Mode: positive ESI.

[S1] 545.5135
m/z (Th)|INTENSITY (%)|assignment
95.0860|100|C7H11+
81.0705|74|C6H9+
109.1015|61|C8H13+
97.1016|46|C7H13+
123.1170|36|C9H15+
83.0861|32|C6H11+
121.1014|25|C9H13+
111.1172|23|C8H15+
473.4714|22|C33H61O+
135.1169|20|C10H15+
137.1324|18|C10H17+
455.4610|14|C33H59+
491.4811|11|
149.1326|10|C11H17+
93.0704|9|C7H9+
107.0857|8|C8H11+
125.1326|8|C9H17+
79.0548|7|C6H7+
Call: Likely formula C33H68O5 ([M+H]+, ion C33H69O5+). RT 672 s.

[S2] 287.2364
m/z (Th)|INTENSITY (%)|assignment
287.2367|100|C20H31O+ precursor
135.0805|50|C9H11O+
189.1274|21|C13H17O+
269.2262|13|C20H29+
190.1355|13|C13H18O+•
133.1016|12|C10H13+
81.0705|11|C6H9+
121.0649|11|C8H9O+
159.1170|9|C12H15+
105.0702|9|C8H9+
119.0858|9|C9H11+
109.1015|9|C8H13+
95.0859|9|C7H11+
107.0857|9|C8H11+
97.1017|8|C7H13+
203.1797|8|C15H23+
147.1166|8|C11H15+
161.1322|8|C12H17+
Call: The ion is C20H31O+. RT 682 s.

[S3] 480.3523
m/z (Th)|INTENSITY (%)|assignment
227.2004|100|C14H27O2+
255.2316|70|C16H31O2+
87.0445|28|C4H7O2+
95.0859|5|C7H11+
299.0606|5|
81.0704|4|
223.0639|4|
109.1016|3|
133.1012|2|
225.0432|2|
107.0856|2|
Call: Likely formula C24H46O8 ([M+NH4]+, ion C24H50NO8+). Class: Fatty Acyls. RT 655 s.
Possible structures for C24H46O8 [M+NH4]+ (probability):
CCCCCCCCCCCC(=O)OCCOCCOCCOCCOCCOC(C)=O 0.44
CCCCCCCCCCCC(=O)OCCOCCOCCOCCOCCC(=O)OC 0.15
CCCCCCCCCCCCCC(=O)OCCOCCOCCOCCOCC(=O)O (in silico) 0.03
other 0.38

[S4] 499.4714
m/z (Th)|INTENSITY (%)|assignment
95.0860|100|C7H11+
81.0705|83|C6H9+
109.1015|62|C8H13+
97.1017|38|C7H13+
123.1170|34|C9H15+
83.0861|33|C6H11+
121.1014|23|C9H13+
135.1169|20|C10H15+
445.4407|19|C31H57O+
111.1171|16|C8H15+
137.1325|14|C10H17+
93.0704|11|C7H9+
149.1325|10|C11H17+
463.4506|9|C31H59O2+
427.4302|9|C31H55+
79.0548|9|C6H7+
151.1482|9|C11H19+
107.0859|8|C8H11+
Call: The ion is C31H63O4+. RT 648 s.

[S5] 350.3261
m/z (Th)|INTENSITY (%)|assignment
85.1017|100|C6H13+
117.0912|35|C6H13O2+
193.1432|14|C9H21O4+
89.0602|12|
83.0861|8|C6H11+
99.1172|8|C7H15+
151.0964|8|C6H15O4+
141.1637|8|C10H21+
333.2997|7|C19H41O4+
97.1015|5|C7H13+
193.1012|5|
111.1173|3|
133.0859|3|
175.1322|2|
Call: The ion is C19H44NO4+. Class: Organooxygen compounds. RT 664 s.
Possible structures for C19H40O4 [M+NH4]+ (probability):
1-[1-(1-decoxypropan-2-yloxy)propan-2-yloxy]propan-2-ol, CCCCCCCCCCOCC(C)OCC(C)OCC(C)O 0.10
other 0.90

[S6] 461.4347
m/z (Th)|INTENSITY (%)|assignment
95.0861|100|C7H11+
81.0705|89|C6H9+
109.1016|74|C8H13+
121.1014|44|C9H13+
97.1016|34|C7H13+
123.1171|31|C9H15+
83.0861|30|C6H11+
93.0704|30|C7H9+
107.0859|30|C8H11+
135.1168|28|C10H15+
133.1012|26|C10H13+
119.0855|22|C9H11+
147.1170|21|C11H15+
425.4132|18|
79.0549|16|C6H7+
131.0859|16|C10H11+
145.1013|16|C11H13+
105.0704|15|C8H9+
Call: The ion is C31H57O2+. RT 641 s.

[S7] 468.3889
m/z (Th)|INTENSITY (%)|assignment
89.0602|100|
85.1018|65|C6H13+
133.0860|49|
195.1227|19|C8H19O5+
177.1121|17|
451.3647|10|C24H51O7+
283.1744|9|
117.0911|9|C6H13O2+
97.1017|8|C7H13+
219.1745|8|C15H23O+
83.0862|8|C6H11+
253.1631|7|
141.1639|7|C10H21+
99.1173|6|C7H15+
107.0860|5|C8H11+
81.0705|5|C6H9+
111.1174|5|C8H15+
311.2072|4|
Call: Likely formula C24H50O7 ([M+NH4]+, ion C24H54NO7+). Class: Organooxygen compounds. RT 649 s.
Possible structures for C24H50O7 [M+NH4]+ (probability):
CCCCCCCCCCOCC(C)OCC(C)OCCOCCOCCOCCO (in silico) 0.15
other 0.85

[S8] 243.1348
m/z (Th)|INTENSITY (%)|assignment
202.1087|100|C10H12N5+
161.0822|96|C8H9N4+
220.1193|90|
179.0927|52|
243.1358|26|C12H15N6+ precursor
120.0561|9|C6H6N3+
134.0717|5|C7H8N3+
220.1410|4|
203.1166|3|
175.0979|3|
226.1096|3|
200.0939|3|
150.1024|3|
162.0896|2|
121.0636|2|
163.0985|2|
216.1253|2|
93.0452|2|
Call: The ion is C12H15N6+. This ion alone may not settle the call. RT 734 s.

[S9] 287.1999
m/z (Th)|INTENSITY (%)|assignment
287.2003|100|C19H27O2+ precursor
191.1429|50|C13H19O+
269.2259|38|
135.0804|26|C9H11O+
81.0704|26|C6H9+
95.0860|25|C7H11+
121.1012|21|C9H13+
123.0807|19|C8H11O+
105.0702|19|C8H9+
175.1482|17|C13H19+
109.1014|17|C8H13+
205.1585|17|C14H21O+
107.0858|16|C8H11+
161.1324|16|C12H17+
119.0856|16|C9H11+
135.1169|16|C10H15+
147.1169|15|C11H15+
145.1012|15|C11H13+
Call: The ion is C19H27O2+. Possibly formed in the source. RT 654 s.

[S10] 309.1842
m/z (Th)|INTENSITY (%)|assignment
235.1116|100|C17H15O+
253.1221|64|C17H17O2+
175.0753|47|C11H11O2+
309.1842|44|C21H25O2+ precursor
133.0648|18|C9H9O+
291.1736|13|
263.1800|9|C20H23+
105.0338|8|C7H5O+
157.1011|6|C12H13+
95.0860|5|C7H11+
133.1013|5|C10H13+
81.0706|4|C6H9+
107.0856|4|C8H11+
109.1016|4|
105.0703|4|
119.0860|4|
123.1170|4|
91.0546|3|
Call: Likely formula C21H24O2 ([M+H]+, ion C21H25O2+). RT 640 s.

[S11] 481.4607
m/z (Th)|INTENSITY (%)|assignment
95.0860|100|C7H11+
81.0705|86|C6H9+
109.1015|67|C8H13+
97.1016|41|C7H13+
123.1170|32|C9H15+
83.0861|31|C6H11+
121.1014|28|C9H13+
135.1169|24|C10H15+
137.1325|15|C10H17+
445.4406|14|C31H57O+
107.0858|14|C8H11+
111.1172|14|C8H15+
93.0704|14|C7H9+
149.1326|10|C11H17+
79.0548|8|C6H7+
427.4315|8|C31H55+
151.1480|6|C11H19+
463.4511|6|C31H59O2+
Call: The ion is C31H61O3+. RT 648 s.
Possible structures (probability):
19,27-dimethyl-28-oxononacosanoic acid, CC(=O)C(C)CCCCCCCC(C)CCCCCCCCCCCCCCCCCC(=O)O as [M+H]+ 0.06
cyclohentriacontane-1,1,2,2-tetrol, OC1(O)CCCCCCCCCCCCCCCCCCCCCCCCCCCCCC1(O)O as [M+H-H2O]+ 0.04
other 0.90

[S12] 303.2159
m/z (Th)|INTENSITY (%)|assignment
89.0238|100|C3H5O3+
145.0859|21|C7H13O3+
257.2262|15|
147.1167|5|C11H15+
173.1324|4|C13H17+
159.1167|4|
201.1638|3|
193.1223|3|
161.1323|2|
187.1481|2|
133.1012|2|
Call: Likely formula C16H30O5 ([M+H]+, ion C16H31O5+). RT 646 s.

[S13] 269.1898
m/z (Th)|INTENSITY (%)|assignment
269.1901|100|C19H25O+ precursor
213.1274|80|C15H17O+
227.1430|51|C16H19O+
171.0805|42|C12H11O+
139.0026|31|
157.0132|23|
95.0859|14|C7H11+
109.1014|12|C8H13+
81.0704|11|C6H9+
171.1166|11|C13H15+
213.1605|10|
199.1485|10|C15H19+
121.1015|10|C9H13+
185.1322|9|C14H17+
157.1011|9|C12H13+
159.1168|9|C12H15+
107.0856|9|C8H11+
133.1013|8|C10H13+
Call: The ion is C19H25O+. RT 646 s.

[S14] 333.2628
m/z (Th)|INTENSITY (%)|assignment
227.2004|100|C14H27O2+
91.0547|10|C7H7+
199.1118|7|
227.1071|5|
241.2722|5|
119.0856|5|C9H11+
171.1169|4|C13H15+
95.0860|4|C7H11+
129.0700|4|C10H9+
81.0704|4|
92.0578|4|
109.1013|3|
240.2680|3|
143.0856|3|
107.0860|2|
120.0888|2|
121.1010|2|
Call: Likely formula C18H36O5 ([M+H]+, ion C18H37O5+). RT 638 s.
Possible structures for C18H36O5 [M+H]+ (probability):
2-[2-(2-hydroxyethoxy)ethoxy]ethyl dodecanoate, CCCCCCCCCCCC(=O)OCCOCCOCCO 0.16
other 0.84

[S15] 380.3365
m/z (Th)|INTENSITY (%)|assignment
85.1018|100|C6H13+
89.0603|35|
223.1540|18|C10H23O5+
117.0913|18|C6H13O2+
363.3105|13|C20H43O5+
107.0707|12|C4H11O3+
165.1123|9|C7H17O4+
99.1173|9|C7H15+
141.1638|7|C10H21+
83.0861|7|C6H11+
147.1017|7|C7H15O3+
97.1016|5|C7H13+
195.1227|5|C8H19O5+
111.1173|4|C8H15+
133.0860|4|
199.2065|2|
Call: Likely formula C20H42O5 ([M+NH4]+, ion C20H46NO5+). Class: Organooxygen compounds. RT 650 s.

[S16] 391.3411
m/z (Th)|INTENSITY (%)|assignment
85.1018|100|C6H13+
149.0234|41|
117.0912|26|C6H13O2+
83.0861|9|C6H11+
97.1018|7|C7H13+
99.1174|7|C7H15+
141.1638|5|C10H21+
111.1172|5|C8H15+
89.0603|4|
95.0860|4|C7H11+
167.0338|4|
109.1013|4|
81.0706|3|
251.1836|3|
101.0966|2|
Call: Likely formula C22H46O5 ([M+H]+, ion C22H47O5+). Class: Organooxygen compounds. RT 674 s.
Possible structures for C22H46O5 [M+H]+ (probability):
CCCCCCCCCCOCC(C)OCC(C)OCC(C)OCC(C)O 0.30
2-[2-[2-(2-tetradecoxyethoxy)ethoxy]ethoxy]ethanol, CCCCCCCCCCCCCCOCCOCCOCCOCCO 0.18
2-[2-[2-(2-decoxypropoxy)propoxy]propoxy]propan-1-ol, CCCCCCCCCCOC(C)COC(C)COC(C)COC(C)CO 0.07
1-[2-[2-[2-(2-butoxyethoxy)ethoxy]ethoxy]ethoxy]decane, CCCCCCCCCCOCCOCCOCCOCCOCCCC 0.05
other 0.40

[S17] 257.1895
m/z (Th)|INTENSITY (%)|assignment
257.1903|100|C18H25O+ precursor
173.1326|37|C13H17+
133.1009|30|C10H13+
121.1015|29|C9H13+
157.1014|29|C12H13+
159.1168|27|C12H15+
85.1018|26|C6H13+
199.1479|24|C15H19+
145.1012|24|C11H13+
183.1169|22|C14H15+
131.0856|20|C10H11+
119.0857|20|C9H11+
105.0704|16|C8H9+
171.1171|16|C13H15+
109.0652|16|C7H9O+
197.1331|15|C15H17+
239.1796|15|C18H23+
111.0807|14|C7H11O+
Call: The ion is C18H25O+. Class: Prenol lipids. RT 651 s.

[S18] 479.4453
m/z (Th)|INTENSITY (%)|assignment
95.0860|100|C7H11+
81.0705|80|C6H9+
109.1015|63|C8H13+
97.0288|58|C5H5O2+
121.1015|45|C9H13+
135.1168|38|C10H15+
123.1169|32|C9H15+
93.0703|32|C7H9+
97.1017|28|C7H13+
425.4118|28|
83.0861|28|C6H11+
107.0860|27|C8H11+
443.4233|22|
194.9996|18|
79.0548|18|C6H7+
133.1014|18|C10H13+
105.0703|17|C8H9+
119.0861|16|C9H11+
Call: The ion is C31H59O3+. RT 641 s.

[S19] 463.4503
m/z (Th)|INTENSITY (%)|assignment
95.0860|100|C7H11+
81.0705|75|C6H9+
109.1015|60|C8H13+
121.1016|31|C9H13+
123.1172|31|C9H15+
97.1016|25|C7H13+
83.0860|21|C6H11+
93.0703|20|C7H9+
135.1168|18|C10H15+
79.0547|17|C6H7+
107.0859|15|C8H11+
445.4406|14|C31H57O+
133.1014|13|C10H13+
149.1324|12|C11H17+
125.0964|11|C8H13O+
137.1327|11|C10H17+
145.1014|10|C11H13+
111.1172|10|C8H15+
Call: The ion is C31H59O2+. RT 648 s.

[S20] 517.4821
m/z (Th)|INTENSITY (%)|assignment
95.0860|100|C7H11+
81.0705|82|C6H9+
109.1015|63|C8H13+
97.1016|37|C7H13+
123.1170|32|C9H15+
83.0861|32|C6H11+
121.1013|24|C9H13+
135.1169|20|C10H15+
445.4403|20|C31H57O+
111.1171|16|C8H15+
137.1325|15|C10H17+
427.4297|13|C31H55+
93.0704|10|C7H9+
463.4506|9|C31H59O2+
149.1325|9|C11H17+
79.0548|8|C6H7+
151.1481|8|C11H19+
107.0859|8|C8H11+
Call: Likely formula C31H64O5 ([M+H]+, ion C31H65O5+). Class: Fatty Acyls. RT 647 s.

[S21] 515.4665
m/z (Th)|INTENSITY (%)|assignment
95.0860|100|C7H11+
81.0704|82|C6H9+
109.1014|63|C8H13+
121.1013|40|C9H13+
425.4138|34|C31H53+
97.1016|31|C7H13+
443.4245|31|C31H55O+
83.0861|31|C6H11+
123.1169|30|C9H15+
135.1169|29|C10H15+
93.0704|20|C7H9+
107.0858|16|C8H11+
149.1324|14|C11H17+
111.1171|14|C8H15+
79.0548|13|C6H7+
137.1325|13|C10H17+
105.0703|10|C8H9+
133.1011|9|C10H13+
Call: Likely formula C31H62O5 ([M+H]+, ion C31H63O5+). RT 641 s.
Possible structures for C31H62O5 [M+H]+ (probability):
2-[2,2,3,3-tetrakis(2-hydroxyethyl)cyclohenicosyl]ethanol, OCCC1CCCCCCCCCCCCCCCCCCC(CCO)(CCO)C1(CCO)CCO 0.15
[2,2,3,3-tetrakis(hydroxymethyl)cyclohexacosyl]methanol, OCC1CCCCCCCCCCCCCCCCCCCCCCCC(CO)(CO)C1(CO)CO 0.06
other 0.79

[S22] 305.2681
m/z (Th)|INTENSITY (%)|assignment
89.0602|100|
85.1017|92|C6H13+
107.0706|88|C4H11O3+
165.1123|17|C7H17O4+
287.2360|10|
83.0861|8|C6H11+
95.0860|8|C7H11+
109.1015|8|C8H13+
81.0704|7|C6H9+
161.1324|7|C12H17+
121.1013|6|C9H13+
97.1016|6|C7H13+
135.0805|6|
119.0857|5|C9H11+
269.2269|5|
151.0967|5|C6H15O4+
135.1170|4|C10H15+
149.1322|4|C11H17+
Call: Likely formula C17H36O4 ([M+H]+, ion C17H37O4+). Class: Organooxygen compounds. RT 636 s.

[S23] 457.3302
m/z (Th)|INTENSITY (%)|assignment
353.2472|100|C24H33O2+
439.3203|87|C29H43O3+
297.1849|15|C20H25O2+
195.1381|10|C12H19O2+
290.2188|10|
95.0861|9|C7H11+
219.1744|7|C15H23O+
109.1015|7|C8H13+
163.1119|7|C11H15O+
206.1617|6|
164.1153|6|
327.1974|5|
139.0752|5|C8H11O2+
326.1894|5|
149.1326|5|C11H17+
167.1429|4|C11H19O+
125.0960|4|
81.0706|4|
Call: The ion is C29H45O4+. RT 668 s.

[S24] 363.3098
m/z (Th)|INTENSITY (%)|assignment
85.1017|100|C6H13+
89.0603|47|
117.0912|12|C6H13O2+
107.0707|12|C4H11O3+
211.0962|11|
83.0861|9|C6H11+
133.1012|7|C10H13+
81.0705|6|C6H9+
223.1544|6|C10H23O5+
95.0863|6|C7H11+
133.0864|6|
107.0857|6|C8H11+
99.1176|6|C7H15+
123.1175|6|C9H15+
97.1016|6|C7H13+
121.1011|5|C9H13+
165.1126|5|C7H17O4+
111.1172|5|C8H15+
Call: Likely formula C20H42O5 ([M+H]+, ion C20H43O5+). Class: Organooxygen compounds. RT 649 s.
Possible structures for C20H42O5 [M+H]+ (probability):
CCCCCCCCCCOCC(C)OCC(C)OCCOCCO (in silico) 0.19
other 0.81

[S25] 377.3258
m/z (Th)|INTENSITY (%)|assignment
85.1017|100|C6H13+
89.0603|20|
117.0913|18|C6H13O2+
99.1173|8|C7H15+
97.1016|7|C7H13+
83.0860|7|C6H11+
103.0755|7|C5H11O2+
227.2013|6|
95.0860|6|C7H11+
81.0705|6|C6H9+
123.0802|5|C8H11O+
111.1172|5|C8H15+
119.0858|5|C9H11+
133.0863|5|
109.1014|4|C8H13+
195.1235|4|
141.1635|4|
121.1011|4|
Call: Likely formula C21H44O5 ([M+H]+, ion C21H45O5+). Class: Organooxygen compounds. RT 663 s.

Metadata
Source given for the study: environmental samples
Acquired on: Q Exactive
Preparation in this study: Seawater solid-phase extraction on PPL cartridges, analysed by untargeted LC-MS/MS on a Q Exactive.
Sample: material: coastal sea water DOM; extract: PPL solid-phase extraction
Study: Coastla Survey from Algoa Bay South Africa
